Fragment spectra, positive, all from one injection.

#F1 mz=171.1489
171.1490/999 "C9H19N2O+ precursor"; 89.0708/570 "C3H9N2O+ (C6H10 lost)"; 72.0444/323 "C3H6NO+ (C6H13N lost)"; 130.0498/262; 84.0443/147 "C4H6NO+ (C5H13N lost)"; 83.0854/94 "C6H11+ (C3H8N2O lost)"; 153.0909/42; 55.0545/32 "C4H7+"; 107.0856/31 "C8H11+ (CH8N2O lost)"; 125.0961/28; 93.0698/25 "C7H9+ (C2H10N2O lost)"; 148.9771/23; 111.0800/21; 71.0491/18; 109.1007/17
Identity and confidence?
Ion C9H19N2O+, likely [M+H]+ of C9H18N2O; structure open. It comes off at 452 s.
Structure candidates for C9H18N2O [M+H]+, most likely first: 3-Cyclohexyl-1,1-dimethylurea, CN(C)C(=O)NC1CCCCC1 0.14 | not listed 0.86

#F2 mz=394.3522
89.0596/999; 195.1226/945 "C8H19O5+"; 133.0858/512; 71.0855/339 "C5H11+"; 57.0701/338 "C4H9+"; 377.3255/227 "C21H45O5+ (NH3 lost)"; 85.1011/218 "C6H13+"; 177.1119/129; 107.0702/94 "C4H11O3+"; 151.0964/82 "C6H15O4+"; 130.0862/60; 196.1259/55; 81.0699/47 "C6H9+"; 69.0699/42 "C5H9+"; 95.0855/35; 109.1013/34; 378.3292/33
What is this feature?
Ion C21H48NO5+, likely [M+NH4]+ of C21H44O5; structure open. Likely class: Organooxygen compounds. It comes off at 455 s.
Structure candidates for C21H44O5 [M+NH4]+, most likely first: 2-[2-[2-(2-tridecoxyethoxy)ethoxy]ethoxy]ethanol, CCCCCCCCCCCCCOCCOCCOCCOCCO 0.30 | 2-[2-[2-[2-(11-methyldodecoxy)ethoxy]ethoxy]ethoxy]ethanol, CC(C)CCCCCCCCCCOCCOCCOCCOCCO 0.05 | not listed 0.65

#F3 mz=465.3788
89.0596/999; 133.0858/487; 71.0855/313 "C5H11+"; 57.0701/313 "C4H9+"; 85.1011/223 "C6H13+"; 95.0854/159 "C7H11+"; 109.1011/144 "C8H13+"; 283.1750/139 "C12H27O7+"; 177.1123/129; 81.0699/123 "C6H9+"; 69.0699/99 "C5H9+"; 107.0854/95 "C8H11+"; 83.0854/93 "C6H11+"; 97.1011/83 "C7H13+"; 67.0543/71 "C5H7+"; 121.1013/71; 93.0697/70 "C7H9+"; 239.1479/66 "C10H23O6+"; 130.0861/62; 125.0961/56; 111.0799/52 "C7H11O+"; 109.0643/51 "C7H9O+"
What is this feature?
Ion C25H53O7+, likely [M+H]+ of C25H52O7; structure open. It comes off at 457 s.
Structure candidates for C25H52O7 [M+H]+, most likely first: CCCCCCCCCCCCCOCCOCCOCCOCCOCCOCCO 0.30 | CC(C)CCCCCCCCCCOCCOCCOCCOCCOCCOCCO 0.12 | not listed 0.58

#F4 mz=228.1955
95.0854/999 "C7H11+"; 109.1011/887 "C8H13+"; 175.1478/725 "C13H19+ (2 H2O + NH3 lost)"; 163.9646/474; 81.0698/464 "C6H9+"; 83.0854/430 "C6H11+"; 186.9808/362; 97.1010/338 "C7H13+"; 193.1585/316 "C13H21O+ (H2O + NH3 lost)"; 67.0542/293 "C5H7+"; 119.9750/281; 133.1010/234 "C10H13+ (C3H13NO2 lost)"; 116.9515/208; 69.0699/186 "C5H9+"; 134.9621/178; 100.1120/174 "C6H14N+"; 119.0854/173 "C9H11+"; 228.1965/164 "C13H26NO2+ precursor"; 55.0544/158 "C4H7+"; 142.9911/152; 117.9594/144; 93.0697/141 "C7H9+"
Best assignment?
Ion formula C13H26NO2+; adduct and structure open. It comes off at 458 s.

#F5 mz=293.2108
293.2113/999 "C18H29O3+ precursor"; 151.1115/747 "C10H15O+"; 95.0854/663 "C7H11+"; 81.0699/623 "C6H9+"; 83.0854/511 "C6H11+"; 69.0698/508 "C5H9+"; 109.1011/446 "C8H13+"; 107.0854/417 "C8H11+"; 97.1011/395 "C7H13+"; 135.1168/390 "C10H15+"; 121.1011/381; 93.0698/368 "C7H9+"; 95.0489/356 "C6H7O+"; 275.2728/344; 67.0542/343 "C5H7+"; 71.0855/332 "C5H11+"; 149.0957/298 "C10H13O+"; 99.0440/295 "C5H7O2+"; 123.0802/293; 109.0647/280 "C7H9O+"; 275.2005/279 "C18H27O2+ (H2O lost)"; 137.0959/277 "C9H13O+"
Which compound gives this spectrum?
Ion formula C18H29O3+; adduct and structure open. It comes off at 459 s.

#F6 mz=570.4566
89.0596/999 "C4H9O2+"; 133.0858/599 "C6H13O3+"; 57.0701/285 "C4H9+"; 71.0855/278 "C5H11+"; 177.1120/221 "C8H17O4+"; 85.1011/185 "C6H13+"; 371.2265/130 "C16H35O9+"; 553.4322/108 "C29H61O9+ (NH3 lost)"; 130.0864/64; 87.0439/62 "C4H7O2+"; 97.1011/53 "C7H13+"; 73.0647/52 "C4H9O+"; 81.0697/52 "C6H9+"; 315.2892/45; 271.2637/45 "C17H35O2+"; 83.0855/45 "C6H11+"; 125.0957/45; 117.0907/43 "C6H13O2+"; 109.1012/42 "C8H13+"; 67.0542/41 "C5H7+"; 95.0855/41 "C7H11+"; 69.0700/40 "C5H9+"
What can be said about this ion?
Ion formula C29H64NO9+; adduct and structure open. It comes off at 462 s.

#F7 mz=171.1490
171.1489/999 "C9H19N2O+ precursor"; 89.0708/611 "C3H9N2O+ (C6H10 lost)"; 72.0443/321 "C3H6NO+ (C6H13N lost)"; 130.0498/317; 84.0443/177 "C4H6NO+ (C5H13N lost)"; 83.0854/94 "C6H11+ (C3H8N2O lost)"; 153.0908/34; 55.0545/30 "C4H7+"; 130.1588/28; 107.0854/27 "C8H11+ (CH8N2O lost)"; 125.0958/27; 109.1013/20; 111.0803/19; 69.0700/19
Identity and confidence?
Ion C9H19N2O+, likely [M+H]+ of C9H18N2O; structure open. It comes off at 466 s.
Structure candidates for C9H18N2O [M+H]+, most likely first: 3-Cyclohexyl-1,1-dimethylurea, CN(C)C(=O)NC1CCCCC1 0.14 | not listed 0.86

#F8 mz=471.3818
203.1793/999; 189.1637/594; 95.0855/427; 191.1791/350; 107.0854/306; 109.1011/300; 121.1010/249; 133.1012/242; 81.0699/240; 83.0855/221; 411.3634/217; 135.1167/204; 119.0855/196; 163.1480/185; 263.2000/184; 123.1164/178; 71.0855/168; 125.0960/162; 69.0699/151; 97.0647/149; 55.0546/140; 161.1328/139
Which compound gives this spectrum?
Unknown. It comes off at 466 s.

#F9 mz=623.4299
623.4315/999 "C39H59O6+ precursor"; 163.0751/540 "C10H11O2+"; 95.0854/416 "C7H11+"; 435.3259/380 "C30H43O2+"; 109.1011/368 "C8H13+"; 81.0699/306 "C6H9+"; 107.0855/228 "C8H11+"; 137.1324/202 "C10H17+"; 125.0959/200; 121.1012/197; 83.0855/179 "C6H11+"; 133.1011/157 "C10H13+"; 93.0697/155 "C7H9+"; 135.1165/154 "C10H15+"; 189.1128/151 "C9H17O4+"; 69.0699/143 "C5H9+"; 105.0698/138 "C8H9+"; 67.0543/138 "C5H7+"; 119.0856/136 "C9H11+"; 105.0339/136 "C7H5O+"; 417.3150/132 "C30H41O+"; 123.0802/131
Best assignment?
Best ion formula, uncertain: C39H59O6+. This ion alone may not settle the call. It comes off at 468 s.

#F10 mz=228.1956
95.0854/999 "C7H11+"; 109.1011/889 "C8H13+"; 175.1479/741 "C13H19+ (2 H2O + NH3 lost)"; 163.9647/632; 186.9809/511; 83.0854/456 "C6H11+"; 81.0698/455 "C6H9+"; 97.1011/369 "C7H13+"; 193.1587/348 "C13H21O+ (H2O + NH3 lost)"; 119.9751/317; 67.0543/279 "C5H7+"; 116.9515/248; 133.1012/244 "C10H13+ (C3H13NO2 lost)"; 69.0699/207 "C5H9+"; 142.9910/189; 134.9621/187; 55.0545/177 "C4H7+"; 228.1964/173 "C13H26NO2+ precursor"; 117.9594/170; 100.1120/170 "C6H14N+"; 119.0854/167 "C9H11+"; 111.0804/163 "C7H11O+"
What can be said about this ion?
Ion formula C13H26NO2+; adduct and structure open. It comes off at 469 s.

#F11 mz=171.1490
171.1490/999 "C9H19N2O+ precursor"; 89.0709/653 "C3H9N2O+ (C6H10 lost)"; 72.0444/331 "C3H6NO+ (C6H13N lost)"; 130.0499/253; 84.0443/165 "C4H6NO+ (C5H13N lost)"; 83.0855/86 "C6H11+ (C3H8N2O lost)"; 153.0906/34; 55.0545/33 "C4H7+"; 125.0960/29; 107.0854/25; 111.0803/23; 130.1587/22
What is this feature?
Ion C9H19N2O+, likely [M+H]+ of C9H18N2O; structure open. It comes off at 477 s.
Structure candidates for C9H18N2O [M+H]+, most likely first: 3-Cyclohexyl-1,1-dimethylurea, CN(C)C(=O)NC1CCCCC1 0.14 | not listed 0.86

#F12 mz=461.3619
153.0909/999 "C9H13O2+"; 425.3412/651 "C29H45O2+ (2 H2O lost)"; 415.3561/369 "C28H47O2+ (CH2O2 lost)"; 81.0698/339 "C6H9+"; 443.3538/326; 71.0856/305 "C5H11+"; 379.3354/286 "C28H43+ (CH6O4 lost)"; 95.0855/254 "C7H11+"; 57.0701/251 "C4H9+"; 85.1012/223 "C6H13+"; 69.0699/214 "C5H9+"; 107.0855/211 "C8H11+"; 109.1012/205 "C8H13+"; 239.1794/201 "C18H23+"; 397.3465/199 "C28H45O+ (CH2O2 + H2O lost)"; 83.0855/179 "C6H11+"; 135.1166/172 "C10H15+"; 285.1848/172; 121.1011/156; 199.1478/156 "C15H19+"; 145.1011/154 "C11H13+"; 97.1011/153 "C7H13+"
Best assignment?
Ion C29H49O4+, likely [M+H]+ of C29H48O4; structure open. It comes off at 477 s.

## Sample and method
Source given for the study: built environment
Mass spectrometer: Q Exactive
Study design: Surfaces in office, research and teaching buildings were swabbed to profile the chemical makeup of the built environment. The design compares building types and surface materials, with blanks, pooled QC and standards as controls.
Extract: 50% ethanol
Surface location: WomensRestroom_DoorHandle
Material: metal surface swab
Setting: teaching building
Method: C18 positive ESI Q Exactive Plus
Study: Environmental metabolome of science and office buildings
